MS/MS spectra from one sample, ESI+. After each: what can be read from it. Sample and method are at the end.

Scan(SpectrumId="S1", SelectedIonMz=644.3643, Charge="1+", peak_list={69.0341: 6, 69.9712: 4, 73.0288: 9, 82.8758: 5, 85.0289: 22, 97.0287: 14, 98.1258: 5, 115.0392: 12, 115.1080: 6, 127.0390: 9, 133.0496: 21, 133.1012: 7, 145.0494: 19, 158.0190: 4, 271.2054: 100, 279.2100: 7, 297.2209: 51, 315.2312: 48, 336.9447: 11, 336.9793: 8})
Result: Ion C32H54NO12+, likely [M+NH4]+ of C32H50O12; structure open. Likely class: Steroids and steroid derivatives. (p = 0.97). It comes off at 5.5 min.
Assigned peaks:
- 315.2312: C21H31O2+
- 297.2209: C21H29O+
- 279.2100: C21H27+
- 271.2054: C19H27O+
- 145.0494: C6H9O4+
- 133.1012: C10H13+
- 133.0496: C5H9O4+
- 127.0390: C6H7O3+
- 115.0392: C5H7O3+
- 97.0287: C5H5O2+
- 85.0289: C4H5O2+
- 73.0288: C3H5O2+
- 69.0341: C4H5O+

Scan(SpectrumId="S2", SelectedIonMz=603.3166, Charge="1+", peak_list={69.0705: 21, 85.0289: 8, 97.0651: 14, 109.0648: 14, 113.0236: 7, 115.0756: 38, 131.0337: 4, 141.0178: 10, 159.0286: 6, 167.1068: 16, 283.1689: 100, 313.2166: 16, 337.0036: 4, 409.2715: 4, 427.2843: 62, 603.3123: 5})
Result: Ion formula C33H47O10+; adduct and structure open. (p = 0.94). It comes off at 6.2 min.
Assigned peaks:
- 603.3123: C33H47O10+ (precursor)
- 427.2843: C27H39O4+
- 313.2166: C21H29O2+
- 283.1689: C19H23O2+
- 167.1068: C10H15O2+
- 159.0286: C6H7O5+
- 141.0178: C6H5O4+
- 131.0337: C5H7O4+
- 115.0756: C6H11O2+
- 113.0236: C5H5O3+
- 109.0648: C7H9O+
- 97.0651: C6H9O+
- 85.0289: C4H5O2+
- 69.0705: C5H9+

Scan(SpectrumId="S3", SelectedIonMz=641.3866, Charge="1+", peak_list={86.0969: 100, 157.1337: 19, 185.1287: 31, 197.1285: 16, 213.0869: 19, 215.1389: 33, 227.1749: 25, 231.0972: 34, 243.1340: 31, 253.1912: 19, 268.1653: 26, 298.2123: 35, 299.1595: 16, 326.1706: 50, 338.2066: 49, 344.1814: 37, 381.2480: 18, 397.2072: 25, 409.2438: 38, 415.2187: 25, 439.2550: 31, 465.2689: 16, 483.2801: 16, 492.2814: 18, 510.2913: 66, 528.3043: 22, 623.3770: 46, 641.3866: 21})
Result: Ion C30H53N6O9+, likely [M+H]+ of C30H52N6O9; structure open. Likely class: Carboxylic acids and derivatives. (p = 0.99). It comes off at 6.2 min.
Assigned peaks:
- 641.3866: C30H53N6O9+ (precursor)
- 623.3770: C30H51N6O8+ (loss of H2O)
- 528.3043: C24H42N5O8+
- 510.2913: C24H40N5O7+
- 492.2814: C24H38N5O6+
- 439.2550: C21H35N4O6+
- 415.2187: C18H31N4O7+
- 397.2072: C18H29N4O6+
- 344.1814: C15H26N3O6+
- 326.1706: C15H24N3O5+
- 299.1595: C14H23N2O5+
- 298.2123: C15H28N3O3+
- 268.1653: C13H22N3O3+
- 253.1912: C14H25N2O2+
- 243.1340: C11H19N2O4+
- 231.0972: C9H15N2O5+
- 227.1749: C12H23N2O2+
- 215.1389: C10H19N2O3+
- 213.0869: C9H13N2O4+
- 197.1285: C10H17N2O2+
- 185.1287: C9H17N2O2+
- 157.1337: C8H17N2O+
- 86.0969: C5H12N+

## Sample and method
Organism or sample type: Campyloneurum phyllitidis
Acquired on: Orbitrap Fusion
Setting: botanical garden, adult live plants
Material: stem
Data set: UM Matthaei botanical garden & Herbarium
